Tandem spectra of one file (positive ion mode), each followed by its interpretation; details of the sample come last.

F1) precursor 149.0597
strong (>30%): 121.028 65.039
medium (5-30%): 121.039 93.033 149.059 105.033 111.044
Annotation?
Ion formula C9H9O2+; adduct and structure open. Estimated probability 1.00. tR 864 s. Collision energy 40.
Possible structures for C9H10O3 [M+H-H2O]+ (probability): Ethyl salicylate, CCOC(=O)c1ccccc1O: 20%; 2-Ethoxybenzoic acid, CCOc1ccccc1C(=O)O: 3%; not listed: 77%
Peaks: 149.059 C9H9O2+ (precursor); 121.028 C7H5O2+; 111.044 C6H7O2+; 105.033 C7H5O+; 93.033 C6H5O+; 65.039 C5H5+

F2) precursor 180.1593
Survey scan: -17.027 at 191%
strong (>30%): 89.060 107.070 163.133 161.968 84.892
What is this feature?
Ion formula C8H22NO3+; adduct and structure open. Estimated probability 1.00. tR 864 s. Collision energy 40.
Peaks: 163.133 C8H19O3+; 107.070 C4H11O3+; 89.060 C4H9O2+

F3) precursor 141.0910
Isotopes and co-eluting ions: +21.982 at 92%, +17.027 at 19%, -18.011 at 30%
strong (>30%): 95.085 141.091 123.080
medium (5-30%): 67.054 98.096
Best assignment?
C8H13O2+; most likely C8H12O2 as [M+H]+. No structure assigned. Estimated probability 0.97. tR 865 s. Collision energy 40.
Peaks: 141.091 C8H13O2+ (precursor); 123.080 C8H11O+; 95.085 C7H11+; 67.054 C5H7+

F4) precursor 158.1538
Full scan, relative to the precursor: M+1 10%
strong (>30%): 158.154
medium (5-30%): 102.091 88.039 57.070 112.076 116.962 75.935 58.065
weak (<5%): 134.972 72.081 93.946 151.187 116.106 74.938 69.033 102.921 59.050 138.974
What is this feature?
Ion formula C9H20NO+; adduct and structure open. Estimated probability 0.93. tR 865 s. Collision energy 40.
Peaks: 158.154 C9H20NO+ (precursor); 116.106 C6H14NO+; 102.091 C5H12NO+; 72.081 C4H10N+; 69.033 C4H5O+; 59.050 C3H7O+; 58.065 C3H8N+; 57.070 C4H9+

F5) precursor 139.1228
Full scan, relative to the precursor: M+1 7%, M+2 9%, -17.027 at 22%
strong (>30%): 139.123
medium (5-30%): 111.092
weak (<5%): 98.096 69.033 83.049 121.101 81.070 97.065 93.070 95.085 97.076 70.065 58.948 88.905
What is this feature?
Ion formula C8H15N2+; adduct and structure open. Estimated probability 1.00. tR 865 s. Collision energy 40.
Peaks: 139.123 C8H15N2+ (precursor); 111.092 C6H11N2+; 98.096 C6H12N+; 97.076 C5H9N2+; 95.085 C7H11+; 93.070 C7H9+; 81.070 C6H9+; 70.065 C4H8N+

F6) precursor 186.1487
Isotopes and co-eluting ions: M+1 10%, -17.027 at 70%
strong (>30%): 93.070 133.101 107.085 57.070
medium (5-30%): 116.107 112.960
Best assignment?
Ion formula C10H20NO2+; adduct and structure open. Estimated probability 1.00. tR 866 s. Collision energy 40.
Peaks: 133.101 C10H13+; 116.107 C6H14NO+; 107.085 C8H11+; 93.070 C7H9+; 57.070 C4H9+

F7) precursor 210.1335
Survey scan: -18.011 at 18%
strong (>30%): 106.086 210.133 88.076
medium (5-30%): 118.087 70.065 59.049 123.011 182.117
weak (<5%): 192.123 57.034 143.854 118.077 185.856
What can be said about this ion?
Ion formula C8H20NO5+; adduct and structure open. Class: Organonitrogen compounds. Estimated probability 1.00. tR 866 s. Collision energy 40.
Peaks: 210.133 C8H20NO5+ (precursor); 192.123 C8H18NO4+; 118.087 C5H12NO2+; 106.086 C4H12NO2+; 88.076 C4H10NO+; 70.065 C4H8N+; 59.049 C3H7O+; 57.034 C3H5O+

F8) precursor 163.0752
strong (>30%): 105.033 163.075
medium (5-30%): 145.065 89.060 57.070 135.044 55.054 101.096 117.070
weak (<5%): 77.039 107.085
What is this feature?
Ion formula C10H11O2+; adduct and structure open. Estimated probability 1.00. tR 866 s. Collision energy 40.
Possible structures for C10H10O2 [M+H]+ (probability): Benzoylacetone, CC(=O)CC(=O)c1ccccc1: 18%; not listed: 82%
Peaks: 163.075 C10H11O2+ (precursor); 145.065 C10H9O+; 135.044 C8H7O2+; 117.070 C9H9+; 107.085 C8H11+; 105.033 C7H5O+; 77.039 C6H5+; 55.054 C4H7+

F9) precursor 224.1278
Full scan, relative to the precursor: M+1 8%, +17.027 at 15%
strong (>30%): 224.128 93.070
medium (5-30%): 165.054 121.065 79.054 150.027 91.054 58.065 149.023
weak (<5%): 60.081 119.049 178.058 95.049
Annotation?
Ion formula C12H18NO3+; adduct and structure open. Estimated probability 1.00. tR 869 s. Collision energy 40.
Possible structures for C12H18NO3 [M]+ (probability): tyrosine betaine, C[N+](C)(C)C(Cc1ccc(O)cc1)C(=O)O: 10%; C[N+](C)(C)CC(OC(=O)O)c1ccccc1 (in silico): 5%; not listed: 85%
Peaks: 224.128 C12H18NO3+ (precursor); 165.054 C9H9O3+; 121.065 C8H9O+; 119.049 C8H7O+; 95.049 C6H7O+; 93.070 C7H9+; 91.054 C7H7+; 79.054 C6H7+; 60.081 C3H10N+; 58.065 C3H8N+

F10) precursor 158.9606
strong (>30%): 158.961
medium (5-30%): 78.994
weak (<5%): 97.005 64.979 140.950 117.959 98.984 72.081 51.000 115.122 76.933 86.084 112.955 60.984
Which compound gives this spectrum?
Ion formula CH5O5P2+; adduct and structure open. Another ion of the same compound would help confirm this. Estimated probability 0.97. tR 869 s. Collision energy 40.
Peaks: 158.961 CH5O5P2+ (precursor); 140.950 CH3O4P2+; 112.955 H3O3P2+

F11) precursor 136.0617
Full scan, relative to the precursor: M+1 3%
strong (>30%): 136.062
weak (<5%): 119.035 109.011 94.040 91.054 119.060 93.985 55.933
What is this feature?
Ion formula C5H6N5+; adduct and structure open. Class: Imidazopyrimidines. Estimated probability 1.00. tR 869 s. Collision energy 40.
Peaks: 136.062 C5H6N5+ (precursor); 119.035 C5H3N4+; 94.040 C4H4N3+

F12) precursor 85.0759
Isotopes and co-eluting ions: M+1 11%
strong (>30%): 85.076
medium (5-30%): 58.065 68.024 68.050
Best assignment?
C4H9N2+; most likely C4H8N2 as [M+H]+. No structure assigned. Estimated probability 0.97. tR 870 s. Collision energy 40.
Peaks: 85.076 C4H9N2+ (precursor); 68.050 C4H6N+; 58.065 C3H8N+

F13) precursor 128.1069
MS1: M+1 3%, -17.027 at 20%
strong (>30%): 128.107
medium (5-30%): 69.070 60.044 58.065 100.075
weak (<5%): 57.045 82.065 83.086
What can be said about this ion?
Ion formula C7H14NO+; adduct and structure open. Estimated probability 1.00. tR 871 s. Collision energy 40.
Peaks: 128.107 C7H14NO+ (precursor); 100.075 C5H10NO+; 83.086 C6H11+; 82.065 C5H8N+; 69.070 C5H9+; 60.044 C2H6NO+; 58.065 C3H8N+

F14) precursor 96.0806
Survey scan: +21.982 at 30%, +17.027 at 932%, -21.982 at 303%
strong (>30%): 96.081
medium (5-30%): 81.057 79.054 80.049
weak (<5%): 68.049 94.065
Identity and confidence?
Ion formula C6H10N+; adduct and structure open. Estimated probability 1.00. tR 872 s. Collision energy 40.
Peaks: 96.081 C6H10N+ (precursor); 80.049 C5H6N+; 79.054 C6H7+; 68.049 C4H6N+

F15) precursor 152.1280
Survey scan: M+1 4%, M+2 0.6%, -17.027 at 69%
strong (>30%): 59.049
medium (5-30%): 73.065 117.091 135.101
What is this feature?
C6H18NO3+; most likely C6H14O3 as [M+NH4]+. No structure assigned. Class: Organooxygen compounds. Estimated probability 0.98. tR 873 s. Collision energy 40.
Peaks: 135.101 C6H15O3+; 117.091 C6H13O2+; 73.065 C4H9O+; 59.049 C3H7O+

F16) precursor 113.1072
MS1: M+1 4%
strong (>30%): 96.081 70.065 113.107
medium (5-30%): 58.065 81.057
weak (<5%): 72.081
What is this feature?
Ion formula C6H13N2+; adduct and structure open. Estimated probability 1.00. tR 874 s. Collision energy 40.
Peaks: 113.107 C6H13N2+ (precursor); 96.081 C6H10N+; 72.081 C4H10N+; 70.065 C4H8N+; 58.065 C3H8N+

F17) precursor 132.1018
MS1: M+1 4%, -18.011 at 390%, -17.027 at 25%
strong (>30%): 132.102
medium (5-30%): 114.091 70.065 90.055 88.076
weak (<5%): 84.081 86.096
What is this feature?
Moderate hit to 4-(2-Hydroxyethyl)morpholine, C(CO)N1CCOCC1; C6H13NO2 as [M+H]+. The formula is firmer than the structure. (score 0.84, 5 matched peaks). tR 874 s. Collision energy 40.
Peaks: 132.102 C6H14NO2+ (precursor); 114.091 C6H12NO+; 88.076 C4H10NO+; 86.096 C5H12N+; 84.081 C5H10N+; 70.065 C4H8N+

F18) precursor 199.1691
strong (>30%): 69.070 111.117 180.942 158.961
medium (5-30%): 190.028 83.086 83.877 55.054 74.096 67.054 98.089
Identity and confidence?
Ion formula C12H23O2+; adduct and structure open. Possibly formed in the source. Estimated probability 0.97. tR 874 s. Collision energy 40.
Peaks: 111.117 C8H15+; 83.086 C6H11+; 69.070 C5H9+; 67.054 C5H7+; 55.054 C4H7+

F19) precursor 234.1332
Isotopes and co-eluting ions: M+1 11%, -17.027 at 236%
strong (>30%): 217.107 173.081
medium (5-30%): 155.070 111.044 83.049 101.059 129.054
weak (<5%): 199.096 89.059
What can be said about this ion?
Ion formula C10H20NO5+; adduct and structure open. Estimated probability 1.00. tR 874 s. Collision energy 40.
Peaks: 217.107 C10H17O5+; 199.096 C10H15O4+; 173.081 C8H13O4+; 155.070 C8H11O3+; 129.054 C6H9O3+; 111.044 C6H7O2+; 101.059 C5H9O2+; 89.059 C4H9O2+; 83.049 C5H7O+

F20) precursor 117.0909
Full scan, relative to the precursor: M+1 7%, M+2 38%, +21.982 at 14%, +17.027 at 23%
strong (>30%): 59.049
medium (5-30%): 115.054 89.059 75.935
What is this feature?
Ion formula C6H13O2+; adduct and structure open. Estimated probability 1.00. tR 874 s. Collision energy 40.
Peaks: 89.059 C4H9O2+; 59.049 C3H7O+

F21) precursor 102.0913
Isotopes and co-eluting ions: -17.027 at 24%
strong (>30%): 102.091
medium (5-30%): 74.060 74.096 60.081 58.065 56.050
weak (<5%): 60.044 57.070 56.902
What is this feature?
Ion formula C5H12NO+; adduct and structure open. Class: Carboxylic acids and derivatives. Estimated probability 1.00. tR 874 s. Collision energy 40.
Peaks: 102.091 C5H12NO+ (precursor); 74.096 C4H12N+; 74.060 C3H8NO+; 60.081 C3H10N+; 60.044 C2H6NO+; 58.065 C3H8N+; 57.070 C4H9+; 56.050 C3H6N+

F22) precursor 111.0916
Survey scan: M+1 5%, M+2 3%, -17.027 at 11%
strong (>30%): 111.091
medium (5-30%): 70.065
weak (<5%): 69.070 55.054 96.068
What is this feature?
Ion formula C6H11N2+; adduct and structure open. Estimated probability 1.00. tR 875 s. Collision energy 40.
Peaks: 111.091 C6H11N2+ (precursor); 70.065 C4H8N+; 69.070 C5H9+; 55.054 C4H7+

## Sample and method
Mass spectrometer: Thermo Q Exactive HF-X Orbitrap
Run type: pooled QC
Method: data-dependent MS/MS, positive mode
This injection: material: Brain; chromatography: HILIC; SeQuant ZIC- pHILIC (150 x 2.1mm,5um)
Study: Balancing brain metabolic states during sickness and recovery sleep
